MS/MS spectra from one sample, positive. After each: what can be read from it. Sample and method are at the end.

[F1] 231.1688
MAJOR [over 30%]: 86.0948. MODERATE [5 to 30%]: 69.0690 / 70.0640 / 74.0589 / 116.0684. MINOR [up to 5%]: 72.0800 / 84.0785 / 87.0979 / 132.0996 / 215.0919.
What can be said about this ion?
Composition C11H23N2O3+; not identified further. Class: Carboxylic acids and derivatives. Estimated probability 1.00. Observed at 42 s.
Peak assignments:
- 69.0690 C5H9+
- 70.0640 C4H8N+
- 72.0800 C4H10N+
- 74.0589 C3H8NO+
- 86.0948 C5H12N+
- 116.0684 C5H10NO2+

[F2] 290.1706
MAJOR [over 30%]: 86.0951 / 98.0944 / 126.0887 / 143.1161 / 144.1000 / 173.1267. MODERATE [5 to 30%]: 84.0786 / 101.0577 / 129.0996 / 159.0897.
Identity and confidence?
C12H24N3O5+; most likely C12H23N3O5 as [M+H]+. No structure assigned. Estimated probability 0.91. Observed at 34 s.
Peak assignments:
- 84.0786 C5H10N+
- 86.0951 C5H12N+
- 98.0944 C6H12N+
- 126.0887 C7H12NO+
- 129.0996 C6H13N2O+
- 143.1161 C7H15N2O+
- 144.1000 C7H14NO2+
- 159.0897 C10H11N2+
- 173.1267 C8H17N2O2+

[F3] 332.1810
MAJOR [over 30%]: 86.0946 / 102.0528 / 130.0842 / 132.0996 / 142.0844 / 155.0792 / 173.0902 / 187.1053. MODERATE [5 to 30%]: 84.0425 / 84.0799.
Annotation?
C14H26N3O6+; most likely C14H25N3O6 as [M+H]+. No structure assigned. Estimated probability 0.97. Observed at 55 s.
Peak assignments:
- 84.0425 C4H6NO+
- 84.0799 C5H10N+
- 86.0946 C5H12N+
- 102.0528 C4H8NO2+
- 130.0842 C6H12NO2+
- 132.0996 C6H14NO2+
- 142.0844 C7H12NO2+
- 155.0792 C7H11N2O2+
- 173.0902 C7H13N2O3+
- 187.1053 C8H15N2O3+
Structure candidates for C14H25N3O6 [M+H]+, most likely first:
- Glu-Ala-Ile, CCC(C)C(NC(=O)C(C)NC(=O)C(N)CCC(=O)O)C(=O)O: 0.08
- Glu-Ala-Leu, CC(C)CC(NC(=O)C(C)NC(=O)C(N)CCC(=O)O)C(=O)O: 0.03
- none of these: 0.89

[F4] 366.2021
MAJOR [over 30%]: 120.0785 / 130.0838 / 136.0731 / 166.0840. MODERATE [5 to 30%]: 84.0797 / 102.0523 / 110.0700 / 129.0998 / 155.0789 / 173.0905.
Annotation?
C18H28N3O5+; most likely C18H27N3O5 as [M+H]+. No structure assigned. Estimated probability 0.91. Observed at 93 s.
Peak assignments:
- 84.0797 C5H10N+
- 110.0700 C5H8N3+
- 129.0998 C6H13N2O+
- 130.0838 C6H12NO2+
- 136.0731 C8H10NO+
- 155.0789 C7H11N2O2+
- 166.0840 C9H12NO2+
- 173.0905 C7H13N2O3+

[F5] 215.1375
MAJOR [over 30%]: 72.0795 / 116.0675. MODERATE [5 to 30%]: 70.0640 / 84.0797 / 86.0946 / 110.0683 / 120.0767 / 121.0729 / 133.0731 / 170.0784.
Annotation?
C10H19N2O3+; most likely C10H18N2O3 as [M+H]+. No structure assigned. Class: Carboxylic acids and derivatives. Estimated probability 0.94. Observed at 30 s.
Peak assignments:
- 70.0640 C4H8N+
- 72.0795 C4H10N+
- 84.0797 C5H10N+
- 86.0946 C5H12N+
- 170.0784 C8H12NO3+ (loss of C2H7N)

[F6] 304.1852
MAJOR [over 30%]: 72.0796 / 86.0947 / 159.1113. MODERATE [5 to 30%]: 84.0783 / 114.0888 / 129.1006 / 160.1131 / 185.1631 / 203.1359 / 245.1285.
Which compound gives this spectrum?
C13H26N3O5+; most likely C13H25N3O5 as [M+H]+. No structure assigned. Estimated probability 0.94. Observed at 48 s.
Peak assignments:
- 72.0796 C4H10N+
- 86.0947 C5H12N+
- 114.0888 C6H12NO+
- 129.1006 C6H13N2O+
- 159.1113 C7H15N2O2+
- 185.1631 C10H21N2O+
- 203.1359 C9H19N2O3+

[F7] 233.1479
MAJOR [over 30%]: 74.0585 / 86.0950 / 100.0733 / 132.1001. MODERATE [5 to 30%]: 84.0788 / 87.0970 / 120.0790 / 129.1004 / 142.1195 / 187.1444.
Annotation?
C10H21N2O4+; most likely C10H20N2O4 as [M+H]+. No structure assigned. Class: Carboxylic acids and derivatives. Estimated probability 0.97. Observed at 27 s.
Peak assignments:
- 74.0585 C3H8NO+
- 84.0788 C5H10N+
- 86.0950 C5H12N+
- 100.0733 C5H10NO+
- 129.1004 C6H13N2O+
- 132.1001 C6H14NO2+

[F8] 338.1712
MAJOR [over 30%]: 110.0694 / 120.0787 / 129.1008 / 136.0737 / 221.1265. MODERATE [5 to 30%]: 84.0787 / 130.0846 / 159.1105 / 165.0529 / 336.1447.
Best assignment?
C16H24N3O5+; most likely C16H23N3O5 as [M+H]+. No structure assigned. Estimated probability 0.94. Observed at 61 s.
Peak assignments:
- 84.0787 C5H10N+
- 110.0694 C5H8N3+
- 129.1008 C6H13N2O+
- 130.0846 C6H12NO2+
- 136.0737 C8H10NO+
- 159.1105 C7H15N2O2+
- 165.0529 C9H9O3+
- 221.1265 C12H17N2O2+

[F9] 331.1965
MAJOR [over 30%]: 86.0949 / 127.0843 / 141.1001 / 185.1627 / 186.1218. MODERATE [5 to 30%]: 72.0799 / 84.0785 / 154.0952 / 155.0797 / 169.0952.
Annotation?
C14H27N4O5+; most likely C14H26N4O5 as [M+H]+. No structure assigned. Estimated probability 0.95. Observed at 44 s.
Peak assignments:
- 72.0799 C4H10N+
- 84.0785 C5H10N+
- 86.0949 C5H12N+
- 127.0843 C6H11N2O+
- 141.1001 C7H13N2O+
- 154.0952 C7H12N3O+
- 155.0797 C7H11N2O2+
- 169.0952 C8H13N2O2+
- 185.1627 C10H21N2O+
- 186.1218 C8H16N3O2+

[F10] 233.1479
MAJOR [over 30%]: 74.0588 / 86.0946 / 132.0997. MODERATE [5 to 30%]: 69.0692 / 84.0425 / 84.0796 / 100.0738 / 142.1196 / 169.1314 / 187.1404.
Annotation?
C10H21N2O4+; most likely C10H20N2O4 as [M+H]+. No structure assigned. Class: Carboxylic acids and derivatives. Estimated probability 0.97. Observed at 28 s.
Peak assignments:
- 69.0692 C5H9+
- 74.0588 C3H8NO+
- 84.0425 C4H6NO+
- 84.0796 C5H10N+
- 86.0946 C5H12N+
- 100.0738 C5H10NO+
- 132.0997 C6H14NO2+
- 169.1314 C9H17N2O+ (loss of CH2O2 + H2O)
Structure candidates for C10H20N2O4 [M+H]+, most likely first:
- Thr-Ile, CCC(C)C(NC(=O)C(N)C(C)O)C(=O)O: 0.18
- Threonylleucine, CC(C)CC(NC(=O)C(N)C(C)O)C(=O)O: 0.06
- none of these: 0.76

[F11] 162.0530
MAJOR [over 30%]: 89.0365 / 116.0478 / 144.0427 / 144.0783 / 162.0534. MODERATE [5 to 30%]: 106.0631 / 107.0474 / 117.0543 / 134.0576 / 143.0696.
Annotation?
C9H8NO2+; most likely C9H7NO2 as [M+H]+. No structure assigned. Class: Quinolines and derivatives. Estimated probability 0.97. Observed at 88 s.
Peak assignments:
- 89.0365 C7H5+ (loss of C2H3NO2)
- 106.0631 C7H8N+ (loss of C2O2)
- 107.0474 C7H7O+ (loss of C2HNO)
- 116.0478 C8H6N+ (loss of CH2O2)
- 134.0576 C8H8NO+ (loss of CO)
- 144.0427 C9H6NO+ (loss of H2O)
- 162.0534 precursor
Structure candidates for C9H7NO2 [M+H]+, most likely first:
- 2,8-Quinolinediol, O=c1ccc2cccc(O)c2[nH]1: 0.13
- quinoline-2,6-diol, Oc1ccc2nc(O)ccc2c1: 0.04
- Quinoline-4,8-diol, Oc1ccnc2c(O)cccc12: 0.04
- none of these: 0.79

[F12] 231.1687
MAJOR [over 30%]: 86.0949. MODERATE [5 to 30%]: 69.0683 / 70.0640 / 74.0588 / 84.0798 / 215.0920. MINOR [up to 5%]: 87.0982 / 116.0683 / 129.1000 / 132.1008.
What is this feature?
C11H23N2O3+; most likely C11H22N2O3 as [M+H]+. No structure assigned. Class: Carboxylic acids and derivatives. Estimated probability 0.97. Observed at 38 s.
Peak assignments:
- 69.0683 C5H9+
- 70.0640 C4H8N+
- 74.0588 C3H8NO+
- 84.0798 C5H10N+
- 86.0949 C5H12N+
- 116.0683 C5H10NO2+
- 129.1000 C6H13N2O+
- 132.1008 C6H14NO2+ (loss of C5H9NO)

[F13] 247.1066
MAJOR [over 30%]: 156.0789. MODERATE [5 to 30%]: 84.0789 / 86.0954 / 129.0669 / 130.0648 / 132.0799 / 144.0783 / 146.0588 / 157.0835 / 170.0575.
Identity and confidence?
C13H15N2O3+; most likely C13H14N2O3 as [M+H]+. No structure assigned. Estimated probability 0.94. Observed at 80 s.
Peak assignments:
- 84.0789 C5H10N+
- 130.0648 C9H8N+
- 132.0799 C9H10N+
- 144.0783 C10H10N+
- 146.0588 C9H8NO+
- 156.0789 C11H10N+ (loss of C2H5NO3)
- 170.0575 C11H8NO+ (loss of C2H7NO2)
Structure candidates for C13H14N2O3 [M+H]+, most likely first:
- O=C(O)C1Cc2c([nH]c3ccccc23)C(CO)N1: 0.38
- 3-(2-acetyl-1H-indol-3-yl)-2-aminopropanoic acid, CC(=O)c1[nH]c2ccccc2c1CC(N)C(=O)O: 0.04
- 3-(3-acetylindol-3-yl)-2-aminopropanoic acid, CC(=O)C1(CC(N)C(=O)O)C=Nc2ccccc21: 0.03
- none of these: 0.55

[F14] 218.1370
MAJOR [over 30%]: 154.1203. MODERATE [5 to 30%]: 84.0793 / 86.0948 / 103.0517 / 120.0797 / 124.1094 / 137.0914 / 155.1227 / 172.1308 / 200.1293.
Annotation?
Composition C10H20NO4+; not identified further. Class: Carboxylic acids and derivatives. Estimated probability 0.97. Observed at 65 s.
Peak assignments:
- 84.0793 C5H10N+
- 86.0948 C5H12N+
- 103.0517 C8H7+
- 124.1094 C8H14N+ (loss of C2H6O4)
- 154.1203 C9H16NO+ (loss of CH2O2 + H2O)
- 172.1308 C9H18NO2+ (loss of CH2O2)

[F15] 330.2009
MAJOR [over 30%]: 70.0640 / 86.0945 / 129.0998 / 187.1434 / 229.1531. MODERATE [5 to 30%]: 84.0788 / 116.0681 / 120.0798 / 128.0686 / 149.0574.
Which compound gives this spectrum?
C15H28N3O5+; most likely C15H27N3O5 as [M+H]+. No structure assigned. Estimated probability 0.98. Observed at 85 s.
Peak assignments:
- 70.0640 C4H8N+
- 84.0788 C5H10N+
- 86.0945 C5H12N+
- 116.0681 C5H10NO2+
- 128.0686 C6H10NO2+
- 129.0998 C6H13N2O+
- 149.0574 C9H9O2+
- 187.1434 C9H19N2O2+
- 229.1531 C11H21N2O3+

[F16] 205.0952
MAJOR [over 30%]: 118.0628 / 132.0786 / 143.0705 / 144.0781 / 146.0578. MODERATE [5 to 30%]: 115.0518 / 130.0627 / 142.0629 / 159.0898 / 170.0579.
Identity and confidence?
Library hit: Tryptophan; C11H12N2O2; [M+H]+; NC(Cc1c[nH]c2ccccc12)C(=O)O. Class: Organoheterocyclic compounds / Indoles and derivatives. Observed at 51 s.
Peak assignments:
- 115.0518 C9H7+ (loss of C2H6N2O2)
- 118.0628 C8H8N+ from *c1c[nH]c2ccccc12
- 130.0627 C9H8N+ indolylmethyl (quinolinium)
- 132.0786 C9H10N+ from *Cc1c[nH]c2ccccc12
- 142.0629 C10H8N+ (loss of CH5NO2)
- 144.0781 C10H10N+ (loss of CH3NO2)
- 146.0578 C9H8NO+ (loss of C2H5NO)
- 159.0898 C10H11N2+ tryptophan immonium
- 170.0579 C11H8NO+ (loss of H2O + NH3)

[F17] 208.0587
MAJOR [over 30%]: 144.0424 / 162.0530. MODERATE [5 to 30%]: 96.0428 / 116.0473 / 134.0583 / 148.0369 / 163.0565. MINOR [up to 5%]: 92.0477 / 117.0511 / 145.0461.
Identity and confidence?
C10H10NO4+; most likely C10H9NO4 as [M+H]+. No structure assigned. Class: Indoles and derivatives. Estimated probability 1.00. Observed at 87 s.
Peak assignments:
- 96.0428 C5H6NO+
- 116.0473 C8H6N+ (loss of C2H4O4)
- 134.0583 C8H8NO+ (loss of C2H2O3)
- 144.0424 C9H6NO+ (loss of CH2O2 + H2O)
- 148.0369 C8H6NO2+ (loss of C2H4O2)
- 162.0530 C9H8NO2+ (loss of CH2O2)
Structure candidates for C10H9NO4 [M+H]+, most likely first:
- 2-(7-hydroxy-2-oxo-1,3-dihydroindol-3-yl)acetic acid, O=C(O)CC1C(=O)Nc2c(O)cccc21: 0.14
- 2-(6-hydroxy-2-oxo-1,3-dihydroindol-3-yl)acetic acid, O=C(O)CC1C(=O)Nc2cc(O)ccc21: 0.05
- 2-(5-hydroxy-2-oxo-1,3-dihydroindol-3-yl)acetic acid, O=C(O)CC1C(=O)Nc2ccc(O)cc21 (in silico): 0.03
- none of these: 0.78

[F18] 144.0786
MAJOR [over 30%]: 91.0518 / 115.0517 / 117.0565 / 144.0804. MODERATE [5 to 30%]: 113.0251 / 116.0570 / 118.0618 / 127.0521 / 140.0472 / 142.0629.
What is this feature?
Composition C10H10N+; not identified further. Class: Indoles and derivatives. Estimated probability 1.00. Observed at 63 s.
Peak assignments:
- 91.0518 C7H7+ (loss of C3H3N)
- 115.0517 C9H7+ (loss of CH3N)
- 127.0521 C10H7+ (loss of NH3)
- 144.0804 precursor

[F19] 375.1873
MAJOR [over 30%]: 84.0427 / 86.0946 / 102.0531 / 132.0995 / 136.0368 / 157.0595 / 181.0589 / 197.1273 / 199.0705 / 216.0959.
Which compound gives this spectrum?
C15H27N4O7+; most likely C15H26N4O7 as [M+H]+. No structure assigned. Estimated probability 0.93. Observed at 43 s.
Peak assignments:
- 84.0427 C4H6NO+
- 86.0946 C5H12N+
- 102.0531 C4H8NO2+
- 157.0595 C6H9N2O3+
- 181.0589 C8H9N2O3+
- 197.1273 C10H17N2O2+
- 199.0705 C8H11N2O4+
- 216.0959 C8H14N3O4+
Structure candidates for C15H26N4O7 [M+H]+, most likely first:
- Glu-Asn-Leu, CC(C)CC(NC(=O)C(CC(N)=O)NC(=O)C(N)CCC(=O)O)C(=O)O: 0.08
- Asn-Glu-Ile, CCC(C)C(NC(=O)C(CCC(=O)O)NC(=O)C(N)CC(N)=O)C(=O)O: 0.07
- none of these: 0.85

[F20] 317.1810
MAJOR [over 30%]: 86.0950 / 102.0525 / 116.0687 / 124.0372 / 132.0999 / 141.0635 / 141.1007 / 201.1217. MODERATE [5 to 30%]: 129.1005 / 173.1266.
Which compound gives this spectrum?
C13H25N4O5+; most likely C13H24N4O5 as [M+H]+. No structure assigned. Estimated probability 0.96. Observed at 41 s.
Peak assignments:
- 86.0950 C5H12N+
- 116.0687 C5H10NO2+
- 124.0372 C6H6NO2+
- 129.1005 C6H13N2O+
- 132.0999 C6H14NO2+
- 141.0635 C6H9N2O2+
- 141.1007 C7H13N2O+
- 173.1266 C8H17N2O2+
- 201.1217 C9H17N2O3+

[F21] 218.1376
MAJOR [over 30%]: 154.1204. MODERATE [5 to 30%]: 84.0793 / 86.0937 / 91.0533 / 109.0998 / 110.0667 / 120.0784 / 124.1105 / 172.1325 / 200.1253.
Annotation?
Composition C10H20NO4+; not identified further. Class: Carboxylic acids and derivatives. Estimated probability 1.00. Observed at 61 s.
Peak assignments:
- 84.0793 C5H10N+
- 91.0533 C7H7+
- 109.0998 C8H13+
- 124.1105 C8H14N+ (loss of C2H6O4)
- 154.1204 C9H16NO+ (loss of CH2O2 + H2O)
- 172.1325 C9H18NO2+ (loss of CH2O2)
- 200.1253 C10H18NO3+ (loss of H2O)

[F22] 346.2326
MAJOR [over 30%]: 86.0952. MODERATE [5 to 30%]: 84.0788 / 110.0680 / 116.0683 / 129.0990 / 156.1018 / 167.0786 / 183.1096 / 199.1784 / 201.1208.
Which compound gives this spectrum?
C16H32N3O5+; most likely C16H31N3O5 as [M+H]+. No structure assigned. Estimated probability 0.96. Observed at 99 s.
Peak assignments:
- 84.0788 C5H10N+
- 86.0952 C5H12N+
- 116.0683 C5H10NO2+
- 156.1018 C8H14NO2+
- 167.0786 C8H11N2O2+
- 183.1096 C9H15N2O2+
- 199.1784 C11H23N2O+
- 201.1208 C9H17N2O3+

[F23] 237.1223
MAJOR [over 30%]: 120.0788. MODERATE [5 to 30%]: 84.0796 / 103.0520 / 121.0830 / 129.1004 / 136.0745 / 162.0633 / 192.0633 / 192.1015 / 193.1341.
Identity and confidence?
C12H17N2O3+; most likely C12H16N2O3 as [M+H]+. No structure assigned. Estimated probability 0.91. Observed at 42 s.
Peak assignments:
- 84.0796 C5H10N+
- 103.0520 C8H7+
- 129.1004 C6H13N2O+
- 136.0745 C8H10NO+
- 192.0633 C10H10NO3+ (loss of C2H7N)
- 192.1015 C11H14NO2+ (loss of CH3NO)

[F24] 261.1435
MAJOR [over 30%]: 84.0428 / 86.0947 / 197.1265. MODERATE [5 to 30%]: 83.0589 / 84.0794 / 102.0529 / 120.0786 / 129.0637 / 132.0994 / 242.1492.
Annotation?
C11H21N2O5+; most likely C11H20N2O5 as [M+H]+. No structure assigned. Class: Carboxylic acids and derivatives. Estimated probability 0.96. Observed at 31 s.
Peak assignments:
- 83.0589 C4H7N2+
- 84.0428 C4H6NO+
- 84.0794 C5H10N+
- 86.0947 C5H12N+
- 102.0529 C4H8NO2+
- 129.0637 C5H9N2O2+
- 132.0994 C6H14NO2+
- 197.1265 C10H17N2O2+ (loss of CH2O2 + H2O)
Structure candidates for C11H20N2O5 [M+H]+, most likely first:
- glutamylisoleucine, CCC(C)C(NC(=O)C(N)CCC(=O)O)C(=O)O: 0.43
- Glu-Leu, CC(C)CC(NC(=O)C(N)CCC(=O)O)C(=O)O: 0.03
- gamma-Glu-Ile, CCC(C)C(NC(=O)CCC(N)C(=O)O)C(=O)O: 0.03
- none of these: 0.51

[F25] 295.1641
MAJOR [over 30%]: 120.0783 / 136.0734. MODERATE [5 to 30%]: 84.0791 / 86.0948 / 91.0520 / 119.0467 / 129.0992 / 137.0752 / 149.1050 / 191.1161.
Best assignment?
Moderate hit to H-Tyr-Leu-OH, OC(=O)C(CC(C)C)NC(=O)C(N)Cc1ccc(O)cc1; C15H22N2O4 as [M+H]+. The formula is firmer than the structure. Ambiguous: H-Tyr-Ile-OH (CCC(C)C(NC(=O)C(N)Cc1ccc(O)cc1)C(=O)O) fits too. Observed at 85 s.
Peak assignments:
- 84.0791 C5H10N+
- 86.0948 C5H12N+
- 91.0520 C7H7+
- 119.0467 C8H7O+
- 136.0734 C8H10NO+

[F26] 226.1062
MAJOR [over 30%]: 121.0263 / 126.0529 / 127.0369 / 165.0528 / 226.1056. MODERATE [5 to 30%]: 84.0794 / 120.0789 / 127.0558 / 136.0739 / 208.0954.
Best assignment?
C11H16NO4+; most likely C11H15NO4 as [M+H]+. No structure assigned. Estimated probability 0.91. Observed at 34 s.
Peak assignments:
- 84.0794 C5H10N+
- 121.0263 C7H5O2+
- 126.0529 C6H8NO2+
- 127.0369 C6H7O3+ (loss of C5H9NO)
- 136.0739 C8H10NO+ (loss of C3H6O3)
- 165.0528 C9H9O3+ (loss of C2H7NO)
- 208.0954 C11H14NO3+ (loss of H2O)
- 226.1056 precursor

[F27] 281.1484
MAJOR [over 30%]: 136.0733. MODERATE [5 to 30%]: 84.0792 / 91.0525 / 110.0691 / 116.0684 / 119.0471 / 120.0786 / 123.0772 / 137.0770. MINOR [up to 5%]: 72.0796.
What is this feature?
Tentative: Tyrosyl-Valine (C14H20N2O4, [M+H]+), CC(C)C(NC(=O)C(N)Cc1ccc(O)cc1)C(=O)O, or a close isomer. Belongs to Carboxylic acids and derivatives. Observed at 32 s.
Peak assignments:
- 72.0796 C4H10N+
- 91.0525 C7H7+
- 116.0684 C5H10NO2+
- 119.0471 C8H7O+
- 136.0733 C8H10NO+

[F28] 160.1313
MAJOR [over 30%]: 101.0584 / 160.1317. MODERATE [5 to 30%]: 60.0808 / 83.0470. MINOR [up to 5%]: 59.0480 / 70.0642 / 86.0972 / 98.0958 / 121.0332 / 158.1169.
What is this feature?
Composition C8H18NO2+; not identified further. Estimated probability 1.00. Observed at 14 s.
Peak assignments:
- 59.0480 C3H7O+
- 60.0808 C3H10N+
- 70.0642 C4H8N+ (loss of C4H10O2)
- 83.0470 C5H7O+ (loss of C3H11NO)
- 86.0972 C5H12N+ (loss of C3H6O2)
- 101.0584 C5H9O2+ (loss of C3H9N)
- 160.1317 precursor

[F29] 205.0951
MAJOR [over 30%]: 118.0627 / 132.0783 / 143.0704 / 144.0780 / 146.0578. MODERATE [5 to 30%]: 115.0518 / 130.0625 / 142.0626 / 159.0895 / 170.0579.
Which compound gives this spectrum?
Composition C11H13N2O2+; not identified further. Class: Indoles and derivatives. Estimated probability 1.00. Observed at 49 s.
Peak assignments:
- 115.0518 C9H7+ (loss of C2H6N2O2)
- 118.0627 C8H8N+ (loss of C3H5NO2)
- 130.0625 C9H8N+ (loss of C2H5NO2)
- 132.0783 C9H10N+ (loss of C2H3NO2)
- 142.0626 C10H8N+ (loss of CH5NO2)
- 144.0780 C10H10N+ (loss of CH3NO2)
- 146.0578 C9H8NO+ (loss of C2H5NO)
- 159.0895 C10H11N2+ (loss of CH2O2)
- 170.0579 C11H8NO+ (loss of H2O + NH3)

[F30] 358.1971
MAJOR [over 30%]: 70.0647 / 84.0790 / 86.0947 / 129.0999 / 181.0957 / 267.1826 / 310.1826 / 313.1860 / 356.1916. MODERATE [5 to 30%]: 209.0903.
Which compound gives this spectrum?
C16H28N3O6+; most likely C16H27N3O6 as [M+H]+. No structure assigned. Estimated probability 0.95. Observed at 68 s.
Peak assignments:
- 70.0647 C4H8N+
- 84.0790 C5H10N+
- 86.0947 C5H12N+
- 129.0999 C6H13N2O+
- 181.0957 C9H13N2O2+
- 209.0903 C10H13N2O3+

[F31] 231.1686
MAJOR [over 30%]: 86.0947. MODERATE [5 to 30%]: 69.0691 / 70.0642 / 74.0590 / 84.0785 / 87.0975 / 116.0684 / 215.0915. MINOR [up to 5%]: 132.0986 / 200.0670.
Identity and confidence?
C11H23N2O3+; most likely C11H22N2O3 as [M+H]+. No structure assigned. Class: Carboxylic acids and derivatives. Estimated probability 0.98. Observed at 39 s.
Peak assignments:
- 69.0691 C5H9+
- 70.0642 C4H8N+
- 74.0590 C3H8NO+
- 84.0785 C5H10N+
- 86.0947 C5H12N+
- 116.0684 C5H10NO2+

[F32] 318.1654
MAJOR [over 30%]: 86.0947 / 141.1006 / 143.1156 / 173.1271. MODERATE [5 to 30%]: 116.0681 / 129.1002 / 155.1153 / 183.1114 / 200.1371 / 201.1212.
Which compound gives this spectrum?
C13H24N3O6+; most likely C13H23N3O6 as [M+H]+. No structure assigned. Estimated probability 0.97. Observed at 35 s.
Peak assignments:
- 86.0947 C5H12N+
- 116.0681 C5H10NO2+
- 129.1002 C6H13N2O+
- 141.1006 C7H13N2O+
- 143.1156 C7H15N2O+
- 155.1153 C8H15N2O+
- 173.1271 C8H17N2O2+
- 183.1114 C9H15N2O2+
- 200.1371 C9H18N3O2+
- 201.1212 C9H17N2O3+

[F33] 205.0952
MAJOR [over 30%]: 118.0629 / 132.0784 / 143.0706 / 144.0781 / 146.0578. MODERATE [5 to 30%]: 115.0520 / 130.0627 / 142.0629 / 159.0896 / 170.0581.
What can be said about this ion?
Tryptophan, C11H12N2O2, [M+H]+, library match (level 2). SMILES NC(Cc1c[nH]c2ccccc12)C(=O)O. Compound class: Organoheterocyclic compounds / Indoles and derivatives. Observed at 46 s.
Peak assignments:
- 115.0520 C9H7+ (loss of C2H6N2O2)
- 118.0629 C8H8N+ from *c1c[nH]c2ccccc12
- 130.0627 C9H8N+ indolylmethyl (quinolinium)
- 132.0784 C9H10N+ from *Cc1c[nH]c2ccccc12
- 142.0629 C10H8N+ (loss of CH5NO2)
- 144.0781 C10H10N+ (loss of CH3NO2)
- 146.0578 C9H8NO+ (loss of C2H5NO)
- 159.0896 C10H11N2+ tryptophan immonium
- 170.0581 C11H8NO+ (loss of H2O + NH3)

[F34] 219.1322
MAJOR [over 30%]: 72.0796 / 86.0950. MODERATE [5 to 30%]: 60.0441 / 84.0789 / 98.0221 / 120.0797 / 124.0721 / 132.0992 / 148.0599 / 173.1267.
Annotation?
C9H19N2O4+; most likely C9H18N2O4 as [M+H]+. No structure assigned. Class: Carboxylic acids and derivatives. Estimated probability 0.98. Observed at 30 s.
Peak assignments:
- 60.0441 C2H6NO+
- 72.0796 C4H10N+
- 84.0789 C5H10N+
- 86.0950 C5H12N+
- 98.0221 C4H4NO2+
- 132.0992 C6H14NO2+ (loss of C3H5NO2)
- 148.0599 C5H10NO4+ (loss of C4H9N)
- 173.1267 C8H17N2O2+ (loss of CH2O2)
Structure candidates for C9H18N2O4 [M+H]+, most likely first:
- Serylleucine, CC(C)CC(NC(=O)C(N)CO)C(=O)O: 0.09
- Ser-Ile, CCC(C)C(NC(=O)C(N)CO)C(=O)O: 0.06
- none of these: 0.85

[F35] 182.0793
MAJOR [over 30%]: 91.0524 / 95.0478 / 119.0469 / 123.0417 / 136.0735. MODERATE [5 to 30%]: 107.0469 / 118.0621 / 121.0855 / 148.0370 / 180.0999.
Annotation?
Tentative: Tyrosine (C9H11NO3, [M+H]+), NC(Cc1ccc(O)cc1)C(=O)O, or a close isomer. Could also be 3-Hydroxyphenylalanine (NC(Cc1cccc(O)c1)C(=O)O). (Organic acids and derivatives > Carboxylic acids and derivatives). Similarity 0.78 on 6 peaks. Observed at 19 s.
Peak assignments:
- 91.0524 C7H7+ (loss of C2H5NO3)
- 95.0478 C6H7O+ (loss of C3H5NO2)
- 107.0469 C7H7O+ (loss of C2H5NO2)
- 119.0469 C8H7O+ (loss of CH5NO2)
- 123.0417 C7H7O2+ (loss of C2H5NO)
- 136.0735 C8H10NO+ (loss of CH2O2)

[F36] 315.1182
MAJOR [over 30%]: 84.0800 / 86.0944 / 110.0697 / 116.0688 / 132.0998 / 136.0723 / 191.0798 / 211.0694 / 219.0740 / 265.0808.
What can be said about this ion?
C13H19N2O7+; most likely C13H18N2O7 as [M+H]+. No structure assigned. Estimated probability 0.92. Observed at 57 s.
Peak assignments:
- 84.0800 C5H10N+
- 86.0944 C5H12N+
- 116.0688 C5H10NO2+
- 132.0998 C6H14NO2+
- 191.0798 C10H11N2O2+
- 211.0694 C9H11N2O4+
- 219.0740 C11H11N2O3+ (loss of C2H8O4)
- 265.0808 C12H13N2O5+ (loss of CH6O2)

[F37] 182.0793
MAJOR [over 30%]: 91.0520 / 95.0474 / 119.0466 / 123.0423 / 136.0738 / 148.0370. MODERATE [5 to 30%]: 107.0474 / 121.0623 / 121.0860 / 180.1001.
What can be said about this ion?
C9H11NO3, [M+H]+: Tyrosine or an isomer (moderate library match). NC(Cc1ccc(O)cc1)C(=O)O. Observed at 21 s.
Peak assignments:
- 91.0520 C7H7+ (loss of C2H5NO3)
- 95.0474 C6H7O+ (loss of C3H5NO2)
- 107.0474 C7H7O+ (loss of C2H5NO2)
- 119.0466 C8H7O+ (loss of CH5NO2)
- 121.0623 C8H9O+ (loss of CH3NO2)
- 123.0423 C7H7O2+ (loss of C2H5NO)
- 136.0738 C8H10NO+ (loss of CH2O2)

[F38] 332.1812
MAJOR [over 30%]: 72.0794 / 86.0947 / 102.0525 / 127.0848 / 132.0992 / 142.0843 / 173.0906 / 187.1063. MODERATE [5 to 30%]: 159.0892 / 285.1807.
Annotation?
C14H26N3O6+; most likely C14H25N3O6 as [M+H]+. No structure assigned. Estimated probability 0.97. Observed at 53 s.
Peak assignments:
- 72.0794 C4H10N+
- 86.0947 C5H12N+
- 102.0525 C4H8NO2+
- 127.0848 C6H11N2O+
- 132.0992 C6H14NO2+
- 142.0843 C7H12NO2+
- 159.0892 C10H11N2+
- 173.0906 C7H13N2O3+
- 187.1063 C8H15N2O3+
Structure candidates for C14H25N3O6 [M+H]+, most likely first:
- Glu-Ala-Ile, CCC(C)C(NC(=O)C(C)NC(=O)C(N)CCC(=O)O)C(=O)O: 0.08
- Glu-Ala-Leu, CC(C)CC(NC(=O)C(C)NC(=O)C(N)CCC(=O)O)C(=O)O: 0.03
- none of these: 0.89

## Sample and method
Source: Homo sapiens
Acquired on: maXis
Method: positive polarity, maXis Q-TOF
Material: homogenized human fecal material
Title: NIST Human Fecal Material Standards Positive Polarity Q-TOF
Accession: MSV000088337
